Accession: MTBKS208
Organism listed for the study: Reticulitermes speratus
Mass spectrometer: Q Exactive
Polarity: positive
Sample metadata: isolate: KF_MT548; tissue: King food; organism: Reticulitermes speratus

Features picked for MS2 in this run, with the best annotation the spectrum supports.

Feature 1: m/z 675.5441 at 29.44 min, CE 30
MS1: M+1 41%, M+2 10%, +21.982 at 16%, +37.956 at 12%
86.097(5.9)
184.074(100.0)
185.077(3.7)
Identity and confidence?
sphingomyelin; SM 32:1;O2; C37H75N2O6P; [M+H]+.
Annotated peaks: 184.074 C5H15NO4P+; 86.097 C5H12N+

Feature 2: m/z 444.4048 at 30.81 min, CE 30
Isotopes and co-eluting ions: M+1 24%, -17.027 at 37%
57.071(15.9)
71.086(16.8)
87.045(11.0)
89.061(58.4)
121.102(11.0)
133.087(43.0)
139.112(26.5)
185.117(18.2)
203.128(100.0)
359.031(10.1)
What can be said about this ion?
C26H54NO4+; most likely C26H50O4 as [M+NH4]+. No structure assigned.
Annotated peaks: 203.128 C10H19O4+; 185.117 C10H17O3+; 139.112 C9H15O+; 121.102 C9H13+; 87.045 C4H7O2+; 71.086 C5H11+; 57.071 C4H9+
Candidates for C26H50O4 [M+NH4]+, with the chance of each: Dioctyl sebacate, CCCCCCCCOC(=O)CCCCCCCCC(=O)OCCCCCCCC: 0.25; bis (2ethylhexyl) sebacate, CCCCC(CC)COC(=O)CCCCCCCCC(=O)OCC(CC)CCCC: 0.11; bis(6-methylheptyl) decanedioate, CC(C)CCCCCOC(=O)CCCCCCCCC(=O)OCCCCCC(C)C: 0.07; none of these: 0.57

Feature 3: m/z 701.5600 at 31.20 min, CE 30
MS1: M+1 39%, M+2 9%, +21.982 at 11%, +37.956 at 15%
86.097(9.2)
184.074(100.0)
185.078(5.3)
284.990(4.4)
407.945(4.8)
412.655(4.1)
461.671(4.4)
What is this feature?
Fragments are those of a sphingomyelin. Mass fits SM 34:2;O2, C39H77N2O6P, as [M+H]+. Only the total of carbons and double bonds is known.
Annotated peaks: 184.074 C5H15NO4P+; 86.097 C5H12N+

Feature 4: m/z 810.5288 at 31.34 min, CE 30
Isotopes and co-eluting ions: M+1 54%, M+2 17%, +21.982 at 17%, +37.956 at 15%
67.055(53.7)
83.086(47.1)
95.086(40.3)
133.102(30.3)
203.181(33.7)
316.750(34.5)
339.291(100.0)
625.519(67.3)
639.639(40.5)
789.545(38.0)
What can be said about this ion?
PS 38:5, C44H76NO10P, [M+H]+; phosphatidylserine by its class-specific fragments. Sum composition; the individual chains are not resolved.
Annotated peaks: 339.291 C21H39O3+; 133.102 C10H13+; 95.086 C7H11+; 83.086 C6H11+; 67.055 C5H7+

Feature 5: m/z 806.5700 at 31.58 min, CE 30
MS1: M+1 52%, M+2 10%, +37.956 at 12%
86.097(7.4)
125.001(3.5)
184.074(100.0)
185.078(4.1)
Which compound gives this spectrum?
phosphatidylcholine; PC 38:6; C46H80NO8P; [M+H]+.
Annotated peaks: 184.074 C5H15NO4P+; 86.097 C5H12N+

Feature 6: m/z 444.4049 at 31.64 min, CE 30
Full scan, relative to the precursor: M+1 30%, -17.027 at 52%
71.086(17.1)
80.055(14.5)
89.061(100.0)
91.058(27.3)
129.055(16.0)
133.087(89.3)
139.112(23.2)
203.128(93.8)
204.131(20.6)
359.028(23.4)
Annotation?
C26H54NO4+; most likely C26H50O4 as [M+NH4]+. No structure assigned. Likely class: Fatty Acyls.
Annotated peaks: 203.128 C10H19O4+; 139.112 C9H15O+; 129.055 C6H9O3+; 71.086 C5H11+
Candidates for C26H50O4 [M+NH4]+, with the chance of each: Dioctyl sebacate, CCCCCCCCOC(=O)CCCCCCCCC(=O)OCCCCCCCC: 0.25; bis (2ethylhexyl) sebacate, CCCCC(CC)COC(=O)CCCCCCCCC(=O)OCC(CC)CCCC: 0.11; bis(6-methylheptyl) decanedioate, CC(C)CCCCCOC(=O)CCCCCCCCC(=O)OCCCCCC(C)C: 0.07; none of these: 0.57

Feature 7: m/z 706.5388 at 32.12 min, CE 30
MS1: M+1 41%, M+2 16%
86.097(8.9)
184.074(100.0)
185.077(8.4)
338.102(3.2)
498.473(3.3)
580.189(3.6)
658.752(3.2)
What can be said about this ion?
phosphatidylcholine; PC 30:0; C38H76NO8P; [M+H]+. Sum composition; the individual chains are not resolved.
Annotated peaks: 184.074 C5H15NO4P+; 86.097 C5H12N+

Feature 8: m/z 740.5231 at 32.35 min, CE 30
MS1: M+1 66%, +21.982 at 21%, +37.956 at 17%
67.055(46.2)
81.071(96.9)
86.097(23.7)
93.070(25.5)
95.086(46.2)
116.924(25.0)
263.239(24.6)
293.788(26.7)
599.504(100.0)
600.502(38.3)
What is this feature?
[M+H]+ of PE 36:4, C41H74NO8P (rule-based lipid annotation). Only the total of carbons and double bonds is known.
Annotated peaks: 600.502 C38H66NO4+; 599.504 C39H67O4+; 95.086 C7H11+; 93.070 C7H9+; 81.071 C6H9+; 67.055 C5H7+

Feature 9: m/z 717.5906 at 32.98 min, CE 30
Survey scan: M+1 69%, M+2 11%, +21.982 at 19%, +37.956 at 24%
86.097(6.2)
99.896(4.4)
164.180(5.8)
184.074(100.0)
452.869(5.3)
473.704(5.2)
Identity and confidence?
Lipid: SM 35:1;O2 (C40H81N2O6P, [M+H]+).
Annotated peaks: 184.074 C5H15NO4P+; 86.097 C5H12N+

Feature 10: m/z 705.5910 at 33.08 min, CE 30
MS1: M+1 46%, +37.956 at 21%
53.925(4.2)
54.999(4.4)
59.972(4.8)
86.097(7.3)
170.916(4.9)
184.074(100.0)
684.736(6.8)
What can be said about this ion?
Fragments are those of a sphingomyelin. Mass fits SM 34:0;O2, C39H81N2O6P, as [M+H]+. Only the total of carbons and double bonds is known.
Annotated peaks: 184.074 C5H15NO4P+; 86.097 C5H12N+

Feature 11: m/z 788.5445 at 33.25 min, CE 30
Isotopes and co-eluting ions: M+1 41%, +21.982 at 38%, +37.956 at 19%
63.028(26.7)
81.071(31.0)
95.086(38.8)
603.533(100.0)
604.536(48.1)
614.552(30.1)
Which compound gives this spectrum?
phosphatidylserine; PS 36:2; C42H78NO10P; [M+H]+.
Annotated peaks: 614.552 C40H72NO3+; 95.086 C7H11+; 81.071 C6H9+

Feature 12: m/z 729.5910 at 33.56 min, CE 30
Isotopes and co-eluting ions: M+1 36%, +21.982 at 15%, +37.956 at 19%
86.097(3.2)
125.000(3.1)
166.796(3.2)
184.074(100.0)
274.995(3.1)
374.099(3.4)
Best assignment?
Level 3: SM 36:2;O2 | C41H81N2O6P | [M+H]+. Sum composition; the individual chains are not resolved.
Annotated peaks: 184.074 C5H15NO4P+

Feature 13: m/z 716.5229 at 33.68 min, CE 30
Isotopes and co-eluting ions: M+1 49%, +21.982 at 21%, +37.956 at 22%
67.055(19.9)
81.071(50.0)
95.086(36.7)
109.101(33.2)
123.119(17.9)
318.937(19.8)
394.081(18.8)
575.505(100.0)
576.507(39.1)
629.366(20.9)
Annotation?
[M+H]+ of PE 34:2, C39H74NO8P (rule-based lipid annotation). Sum composition; the individual chains are not resolved.
Annotated peaks: 575.505 C37H67O4+; 109.101 C8H13+; 95.086 C7H11+; 81.071 C6H9+; 67.055 C5H7+

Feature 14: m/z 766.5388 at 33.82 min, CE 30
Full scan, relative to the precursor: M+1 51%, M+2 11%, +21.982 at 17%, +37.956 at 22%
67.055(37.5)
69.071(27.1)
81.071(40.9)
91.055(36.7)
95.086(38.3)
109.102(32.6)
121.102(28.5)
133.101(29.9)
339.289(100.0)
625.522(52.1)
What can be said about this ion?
Level 3: PE 38:5 | C43H76NO8P | [M+H]+. Only the total of carbons and double bonds is known.
Annotated peaks: 625.522 C41H69O4+; 133.101 C10H13+; 121.102 C9H13+; 109.102 C8H13+; 95.086 C7H11+; 91.055 C7H7+; 81.071 C6H9+; 69.071 C5H9+; 67.055 C5H7+

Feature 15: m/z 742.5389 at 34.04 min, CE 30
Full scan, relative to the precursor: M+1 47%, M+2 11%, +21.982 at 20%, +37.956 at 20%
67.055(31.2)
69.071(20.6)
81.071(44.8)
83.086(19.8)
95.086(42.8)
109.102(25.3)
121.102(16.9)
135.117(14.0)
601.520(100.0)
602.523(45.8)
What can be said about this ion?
phosphatidylethanolamine; PE 36:3; C41H76NO8P; [M+H]+.
Annotated peaks: 601.520 C39H69O4+; 135.117 C10H15+; 121.102 C9H13+; 109.102 C8H13+; 95.086 C7H11+; 83.086 C6H11+; 81.071 C6H9+; 69.071 C5H9+; 67.055 C5H7+

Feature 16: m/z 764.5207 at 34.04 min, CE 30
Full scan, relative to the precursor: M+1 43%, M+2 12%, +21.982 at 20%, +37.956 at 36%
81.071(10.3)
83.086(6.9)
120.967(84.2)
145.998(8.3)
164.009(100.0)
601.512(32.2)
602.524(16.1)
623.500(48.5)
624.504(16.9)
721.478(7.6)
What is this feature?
C41H76NNaO8P+; most likely C41H76NO8P as [M+Na]+. No structure assigned.
Annotated peaks: 721.478 C39H71NaO8P+ (loss of C2H5N); 164.009 C2H8NNaO4P+; 145.998 C2H6NNaO3P+; 83.086 C6H11+; 81.071 C6H9+

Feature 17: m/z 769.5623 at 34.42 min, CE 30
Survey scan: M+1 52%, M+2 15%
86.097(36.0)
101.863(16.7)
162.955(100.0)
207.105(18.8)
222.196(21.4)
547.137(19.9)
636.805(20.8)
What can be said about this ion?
Lipid SM 36:1;O2 (C41H83N2O6P, [M+K]+); chains and positions are not fixed. This ion alone may not settle the call.
Annotated peaks: 86.097 C5H12N+

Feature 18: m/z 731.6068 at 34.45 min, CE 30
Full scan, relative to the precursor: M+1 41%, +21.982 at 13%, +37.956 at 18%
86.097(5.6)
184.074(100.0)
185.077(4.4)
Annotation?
The ion is C41H84N2O6P+.
Annotated peaks: 184.074 C5H15NO4P+; 86.097 C5H12N+

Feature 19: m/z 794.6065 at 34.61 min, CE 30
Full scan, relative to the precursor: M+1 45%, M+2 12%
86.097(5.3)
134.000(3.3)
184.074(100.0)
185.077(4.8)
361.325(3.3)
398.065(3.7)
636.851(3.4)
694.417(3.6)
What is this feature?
Level 3: PC O-38:5 | C46H84NO7P | [M+H]+. Sum composition; the individual chains are not resolved.
Annotated peaks: 184.074 C5H15NO4P+; 86.097 C5H12N+

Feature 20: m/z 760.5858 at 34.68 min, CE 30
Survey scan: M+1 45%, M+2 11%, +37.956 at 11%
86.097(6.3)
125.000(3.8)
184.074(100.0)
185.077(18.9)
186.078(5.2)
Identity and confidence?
phosphatidylcholine; PC 34:1; C42H82NO8P; [M+H]+. Sum composition; the individual chains are not resolved.
Annotated peaks: 184.074 C5H15NO4P+; 86.097 C5H12N+

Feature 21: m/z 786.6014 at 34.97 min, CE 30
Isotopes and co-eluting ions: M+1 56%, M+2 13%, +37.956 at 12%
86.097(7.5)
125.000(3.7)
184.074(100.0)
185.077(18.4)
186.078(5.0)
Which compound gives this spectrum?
PC 36:2, C44H84NO8P, [M+H]+; phosphatidylcholine by its class-specific fragments.
Annotated peaks: 184.074 C5H15NO4P+; 86.097 C5H12N+

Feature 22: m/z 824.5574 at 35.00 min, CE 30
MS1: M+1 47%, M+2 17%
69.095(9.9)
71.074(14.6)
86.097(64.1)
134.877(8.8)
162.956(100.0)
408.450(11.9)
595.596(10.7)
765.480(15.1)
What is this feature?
Lipid PC 36:2 (C44H84NO8P, [M+K]+); chains and positions are not fixed. This ion alone may not settle the call.
Annotated peaks: 162.956 C2H5KO4P+; 86.097 C5H12N+

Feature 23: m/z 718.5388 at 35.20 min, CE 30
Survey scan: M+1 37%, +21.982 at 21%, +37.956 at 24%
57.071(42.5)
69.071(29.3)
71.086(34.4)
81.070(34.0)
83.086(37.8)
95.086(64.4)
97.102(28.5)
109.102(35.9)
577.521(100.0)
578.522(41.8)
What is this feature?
phosphatidylethanolamine; PE 34:1; C39H76NO8P; [M+H]+. Only the total of carbons and double bonds is known.
Annotated peaks: 577.521 C37H69O4+; 109.102 C8H13+; 97.102 C7H13+; 95.086 C7H11+; 83.086 C6H11+; 81.070 C6H9+; 71.086 C5H11+; 69.071 C5H9+; 57.071 C4H9+

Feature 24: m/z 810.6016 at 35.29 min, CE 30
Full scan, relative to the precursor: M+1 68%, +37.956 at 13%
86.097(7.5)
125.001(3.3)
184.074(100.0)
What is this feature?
[M+H]+ of PC 38:4, C46H84NO8P (rule-based lipid annotation). Sum composition; the individual chains are not resolved.
Annotated peaks: 184.074 C5H15NO4P+; 86.097 C5H12N+

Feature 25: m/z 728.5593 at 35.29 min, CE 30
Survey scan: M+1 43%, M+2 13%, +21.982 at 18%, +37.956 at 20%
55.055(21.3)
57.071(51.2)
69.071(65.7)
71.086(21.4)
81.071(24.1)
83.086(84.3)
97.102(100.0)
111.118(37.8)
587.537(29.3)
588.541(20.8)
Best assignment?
The ion is C41H79NO7P+.
Annotated peaks: 111.118 C8H15+; 97.102 C7H13+; 83.086 C6H11+; 81.071 C6H9+; 71.086 C5H11+; 69.071 C5H9+; 57.071 C4H9+; 55.055 C4H7+

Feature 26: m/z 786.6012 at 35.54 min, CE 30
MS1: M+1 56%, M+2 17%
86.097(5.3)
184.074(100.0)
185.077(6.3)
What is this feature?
PC 36:2, C44H84NO8P, [M+H]+; phosphatidylcholine by its class-specific fragments. Only the total of carbons and double bonds is known.
Annotated peaks: 184.074 C5H15NO4P+; 86.097 C5H12N+

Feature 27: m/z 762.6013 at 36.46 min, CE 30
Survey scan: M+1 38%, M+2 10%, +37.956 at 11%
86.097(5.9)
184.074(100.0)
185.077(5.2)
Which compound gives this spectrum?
PC 34:0, C42H84NO8P, [M+H]+; phosphatidylcholine by its class-specific fragments.
Annotated peaks: 184.074 C5H15NO4P+; 86.097 C5H12N+

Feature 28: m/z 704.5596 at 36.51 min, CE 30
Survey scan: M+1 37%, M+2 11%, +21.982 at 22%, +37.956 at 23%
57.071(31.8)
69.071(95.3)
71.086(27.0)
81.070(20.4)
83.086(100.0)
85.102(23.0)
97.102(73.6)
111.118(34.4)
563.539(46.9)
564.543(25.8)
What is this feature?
The ion is C39H79NO7P+.
Annotated peaks: 111.118 C8H15+; 97.102 C7H13+; 85.102 C6H13+; 83.086 C6H11+; 81.070 C6H9+; 71.086 C5H11+; 69.071 C5H9+; 57.071 C4H9+

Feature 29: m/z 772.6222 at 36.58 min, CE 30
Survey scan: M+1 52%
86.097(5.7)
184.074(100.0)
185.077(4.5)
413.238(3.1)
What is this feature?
Level 3: PC O-36:2 | C44H86NO7P | [M+H]+.
Annotated peaks: 184.074 C5H15NO4P+; 86.097 C5H12N+

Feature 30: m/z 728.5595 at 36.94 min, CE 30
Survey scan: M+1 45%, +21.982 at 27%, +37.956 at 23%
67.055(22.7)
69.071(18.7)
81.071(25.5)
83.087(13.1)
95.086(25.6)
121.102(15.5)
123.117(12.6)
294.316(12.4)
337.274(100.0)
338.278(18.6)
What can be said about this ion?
The ion is C41H79NO7P+.
Annotated peaks: 337.274 C21H37O3+; 294.316 C20H40N+; 123.117 C9H15+; 121.102 C9H13+; 95.086 C7H11+; 81.071 C6H9+; 69.071 C5H9+; 67.055 C5H7+
